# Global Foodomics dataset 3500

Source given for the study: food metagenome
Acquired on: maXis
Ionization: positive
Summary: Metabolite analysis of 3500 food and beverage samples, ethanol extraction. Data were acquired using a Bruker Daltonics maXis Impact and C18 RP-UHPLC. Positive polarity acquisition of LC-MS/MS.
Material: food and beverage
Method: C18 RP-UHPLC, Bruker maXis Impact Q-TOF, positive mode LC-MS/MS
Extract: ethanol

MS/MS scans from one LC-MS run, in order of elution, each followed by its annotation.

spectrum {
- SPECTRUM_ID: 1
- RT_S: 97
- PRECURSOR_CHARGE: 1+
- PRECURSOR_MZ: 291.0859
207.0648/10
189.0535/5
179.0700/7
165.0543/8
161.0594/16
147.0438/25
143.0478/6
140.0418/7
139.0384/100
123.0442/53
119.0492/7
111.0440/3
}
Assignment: Fragments: 147.0438 C9H7O2+, 139.0384 C7H7O3+, 123.0442 C7H7O2+. [M+H]+, C15H14O6, Oc1cc(O)c2c(c1)OC(c1ccc(O)c(O)c1)C(O)C2, epicatechin [level 2] Alternative with the same formula: 3`,4,4`,5,7-Pentahydroxyflavan (Oc1cc(O)c2c(c1)OC(c1ccc(O)c(O)c1)CC2O).

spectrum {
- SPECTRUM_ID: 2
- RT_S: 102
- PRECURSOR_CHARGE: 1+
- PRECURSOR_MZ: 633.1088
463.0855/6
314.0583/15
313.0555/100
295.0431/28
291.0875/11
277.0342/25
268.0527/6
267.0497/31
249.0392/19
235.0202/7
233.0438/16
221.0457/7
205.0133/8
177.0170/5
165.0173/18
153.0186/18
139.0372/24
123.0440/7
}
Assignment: Fragments: 313.0555 C13H13O9+, 295.0431 C13H11O8+, 277.0342 C13H9O7+, 267.0497 C12H11O7+. Likely formula C28H24O17 ([M+H]+, ion C28H25O17+).
Candidates for C28H24O17 [M+H]+, with the chance of each: O=C(OC1Cc2c(O)cc3c(c2OC1c1cc(O)c(O)c(O)c1)C1(O)C(=O)OC(C(O)CO)C1(O)O3)c1cc(O)c(O)c(O)c1, p=37% | O=C1OC(C(O)COc2c(O)cc(O)c3c2OC(c2cc(O)c(O)c(O)c2)C(OC(=O)c2cc(O)c(O)c(O)c2)C3)C(O)=C1O, p=3% | none of these, p=60%

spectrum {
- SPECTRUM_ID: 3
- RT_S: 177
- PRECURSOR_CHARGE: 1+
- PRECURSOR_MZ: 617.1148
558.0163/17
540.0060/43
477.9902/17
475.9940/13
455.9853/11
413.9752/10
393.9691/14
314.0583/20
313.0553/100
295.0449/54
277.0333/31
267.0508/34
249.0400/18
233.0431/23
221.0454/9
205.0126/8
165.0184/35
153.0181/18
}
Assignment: Main product ions: 313.0553 C13H13O9+, 295.0449 C13H11O8+. Likely formula C28H24O16 ([M+H]+, ion C28H25O16+). Likely class: Flavonoids.

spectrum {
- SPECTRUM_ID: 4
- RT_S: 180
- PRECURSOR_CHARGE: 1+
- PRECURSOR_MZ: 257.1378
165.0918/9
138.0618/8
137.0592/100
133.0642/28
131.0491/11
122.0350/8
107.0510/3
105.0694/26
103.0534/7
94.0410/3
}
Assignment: Fragment formulas: 137.0592 C8H9O2+, 133.0642 C9H9O+. Likely formula C13H20O5 ([M+H]+, ion C13H21O5+).
Candidates for C13H20O5 [M+H]+, with the chance of each: 2-[4-(3-Hydroxypropyl)-2-methoxyphenoxy]-1,3-propanediol, COc1cc(CCCO)ccc1OC(CO)CO, p=50% | none of these, p=50%

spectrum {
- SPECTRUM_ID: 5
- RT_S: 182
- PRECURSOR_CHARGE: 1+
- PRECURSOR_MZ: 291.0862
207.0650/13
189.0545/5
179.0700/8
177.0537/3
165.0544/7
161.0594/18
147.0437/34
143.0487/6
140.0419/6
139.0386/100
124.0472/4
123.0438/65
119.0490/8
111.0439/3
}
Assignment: Assigned ions: 147.0437 C9H7O2+, 139.0386 C7H7O3+, 123.0438 C7H7O2+. [M+H]+, C15H14O6, Oc1cc(O)c2c(c1)OC(c1ccc(O)c(O)c1)C(O)C2, epicatechin [level 2] Could also be 3`,4,4`,5,7-Pentahydroxyflavan (Oc1cc(O)c2c(c1)OC(c1ccc(O)c(O)c1)CC2O). (Phenylpropanoids and polyketides > Flavonoids)

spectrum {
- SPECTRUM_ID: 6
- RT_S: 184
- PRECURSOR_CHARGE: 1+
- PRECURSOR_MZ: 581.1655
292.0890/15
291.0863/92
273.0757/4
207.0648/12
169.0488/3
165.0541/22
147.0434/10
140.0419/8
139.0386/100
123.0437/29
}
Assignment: Ion formula C30H29O12+; adduct and structure open.

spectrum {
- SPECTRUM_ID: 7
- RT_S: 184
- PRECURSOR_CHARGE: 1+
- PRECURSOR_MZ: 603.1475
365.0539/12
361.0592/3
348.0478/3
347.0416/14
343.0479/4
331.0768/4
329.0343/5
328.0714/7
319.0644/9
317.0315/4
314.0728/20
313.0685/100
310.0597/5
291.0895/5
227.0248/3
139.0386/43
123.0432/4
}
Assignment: Main product ions: 331.0768 C15H16NaO7+, 139.0386 C7H7O3+. Ion formula C30H28NaO12+; adduct and structure open. Likely class: Flavonoids.

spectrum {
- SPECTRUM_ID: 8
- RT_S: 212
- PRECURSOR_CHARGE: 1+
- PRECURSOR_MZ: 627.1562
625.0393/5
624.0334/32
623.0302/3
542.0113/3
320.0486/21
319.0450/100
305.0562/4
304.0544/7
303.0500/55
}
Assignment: Fragment formulas: 319.0450 C15H11O8+, 303.0500 C15H11O7+. Ion formula C27H31O17+; adduct and structure open. Likely class: Flavonoids.

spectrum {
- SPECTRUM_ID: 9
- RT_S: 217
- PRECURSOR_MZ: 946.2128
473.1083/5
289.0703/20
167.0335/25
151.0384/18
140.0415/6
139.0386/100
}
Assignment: Unassigned.

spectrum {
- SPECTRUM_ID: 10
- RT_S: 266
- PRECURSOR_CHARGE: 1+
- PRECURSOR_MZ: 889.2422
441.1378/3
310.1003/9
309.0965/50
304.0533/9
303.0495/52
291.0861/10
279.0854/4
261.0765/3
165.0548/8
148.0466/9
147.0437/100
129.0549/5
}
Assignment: Marker ions: 147.0437 coumaroyl acylium. camelliquercetiside C, C41H44O22, [M+H]+, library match (level 2). SMILES CC1OC(OCC2OC(Oc3c(-c4ccc(O)c(O)c4)oc4cc(O)cc(O)c4c3=O)C(OC(=O)C=Cc3ccc(O)cc3)C(OC3OCC(O)C(O)C3O)C2O)C(O)C(O)C1O No standard was run, so an isomer is possible.

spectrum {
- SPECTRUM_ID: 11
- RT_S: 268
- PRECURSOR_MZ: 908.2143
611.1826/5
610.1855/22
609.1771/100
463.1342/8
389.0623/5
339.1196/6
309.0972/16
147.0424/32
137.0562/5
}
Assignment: Unknown.

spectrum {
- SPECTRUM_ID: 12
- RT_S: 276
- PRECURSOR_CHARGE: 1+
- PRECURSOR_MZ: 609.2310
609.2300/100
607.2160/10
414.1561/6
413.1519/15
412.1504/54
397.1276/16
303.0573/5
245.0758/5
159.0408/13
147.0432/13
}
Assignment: Main product ions: 397.1276 C22H21O7+, 159.0408 C8H8NaO2+, 147.0432 C9H7O2+. Likely formula C31H38O11 ([M+Na]+, ion C31H38NaO11+).
Candidates for C31H38O11 [M+Na]+, with the chance of each: COc1cc(C(O)C(CO)Oc2c(OC)cc(C3Oc4c(OC)cc(CCCO)cc4C3CO)cc2OC)ccc1O, p=11% | COc1cc(CC2COC(c3cc(OC)c(OC(CO)C(O)c4ccc(O)c(OC)c4)c(OC)c3)C2CO)ccc1O, p=6% | COc1ccc(C(O)C(CO)Oc2c(OC)cc(C3Oc4c(OC)cc(CCCO)cc4C3CO)cc2OC)cc1O, p=3% | none of these, p=80%

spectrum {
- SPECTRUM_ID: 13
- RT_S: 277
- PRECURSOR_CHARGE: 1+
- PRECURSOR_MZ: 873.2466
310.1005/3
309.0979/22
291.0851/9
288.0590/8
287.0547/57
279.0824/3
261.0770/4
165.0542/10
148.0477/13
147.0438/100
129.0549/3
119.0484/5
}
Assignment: Assigned ions: 309.0979 C15H17O7+, 287.0547 C15H11O6+, 165.0542 C9H9O3+, 147.0438 C9H7O2+. Neutral formula C41H44O21 ([M+H]+); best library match camellikaempferoside A, SMILES CC1OC(OCC2OC(Oc3c(-c4ccc(O)cc4)oc4cc(O)cc(O)c4c3=O)C(OC(=O)C=Cc3ccc(O)cc3)C(OC3OCC(O)C(O)C3O)C2O)C(O)C(O)C1O. Isomers are not excluded. (Phenylpropanoids and polyketides > Flavonoids)

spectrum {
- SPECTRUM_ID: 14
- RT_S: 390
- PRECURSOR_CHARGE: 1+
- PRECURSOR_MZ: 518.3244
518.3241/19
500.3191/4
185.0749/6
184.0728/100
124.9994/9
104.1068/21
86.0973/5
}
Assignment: Peaks explained: 184.0728 C5H15NO4P+, 124.9994 C2H6O4P+, 104.1068 C5H14NO+. LPC 18:3, C26H48NO7P, [M+H]+; lysophosphatidylcholine by its class-specific fragments.

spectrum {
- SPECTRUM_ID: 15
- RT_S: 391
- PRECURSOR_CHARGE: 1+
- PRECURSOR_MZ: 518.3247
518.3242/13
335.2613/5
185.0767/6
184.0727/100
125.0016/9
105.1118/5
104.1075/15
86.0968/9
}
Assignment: Assigned ions: 184.0727 C5H15NO4P+, 104.1075 C5H14NO+, 86.0968 C5H12N+. Lipid: LPC 18:3 (C26H48NO7P, [M+H]+).

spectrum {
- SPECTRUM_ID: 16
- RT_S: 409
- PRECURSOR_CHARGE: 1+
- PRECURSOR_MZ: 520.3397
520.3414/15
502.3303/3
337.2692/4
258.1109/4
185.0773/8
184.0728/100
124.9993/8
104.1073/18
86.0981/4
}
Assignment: Fragments: 184.0728 C5H15NO4P+, 124.9993 C2H6O4P+, 104.1073 C5H14NO+. lysophosphatidylcholine; LPC 18:2; C26H50NO7P; [M+H]+.

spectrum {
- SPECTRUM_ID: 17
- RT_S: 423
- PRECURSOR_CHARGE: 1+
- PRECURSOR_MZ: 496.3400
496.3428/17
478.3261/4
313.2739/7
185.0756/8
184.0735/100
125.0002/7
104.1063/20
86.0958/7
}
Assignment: Fragment formulas: 313.2739 C19H37O3+, 184.0735 C5H15NO4P+, 104.1063 C5H14NO+. Level 3: LPC 16:0 | C24H50NO7P | [M+H]+.

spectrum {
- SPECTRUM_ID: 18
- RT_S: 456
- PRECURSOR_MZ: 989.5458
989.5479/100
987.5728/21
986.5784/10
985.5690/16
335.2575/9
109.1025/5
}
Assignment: Unassigned.

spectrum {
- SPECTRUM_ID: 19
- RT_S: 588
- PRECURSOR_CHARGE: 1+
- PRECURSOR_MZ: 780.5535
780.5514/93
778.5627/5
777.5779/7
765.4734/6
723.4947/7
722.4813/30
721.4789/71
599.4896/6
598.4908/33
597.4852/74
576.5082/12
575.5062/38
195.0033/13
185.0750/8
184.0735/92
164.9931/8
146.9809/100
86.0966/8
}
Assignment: Peaks explained: 721.4789 C39H71NaO8P+, 195.0033 C3H9NaO6P+, 146.9809 C2H5NaO4P+, 86.0966 C5H12N+. Ion formula C42H80NNaO8P+; adduct and structure open. Likely class: Glycerophospholipids.

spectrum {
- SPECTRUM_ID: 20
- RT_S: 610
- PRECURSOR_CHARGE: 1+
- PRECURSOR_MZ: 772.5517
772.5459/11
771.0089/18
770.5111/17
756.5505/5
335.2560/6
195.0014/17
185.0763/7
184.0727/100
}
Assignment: Fragment formulas: 335.2560 C21H35O3+, 184.0727 C5H15NO4P+. Lipid PC 34:3;O (C42H78NO9P, [M+H]+); chains and positions are not fixed.

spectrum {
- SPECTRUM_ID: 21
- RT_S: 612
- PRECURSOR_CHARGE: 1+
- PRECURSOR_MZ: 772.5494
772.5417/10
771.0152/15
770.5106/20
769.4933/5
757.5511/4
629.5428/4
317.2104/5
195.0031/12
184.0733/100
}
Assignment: Assigned ions: 317.2104 C20H29O3+, 184.0733 C5H15NO4P+. Lipid PC 34:3;O (C42H78NO9P, [M+H]+); chains and positions are not fixed.
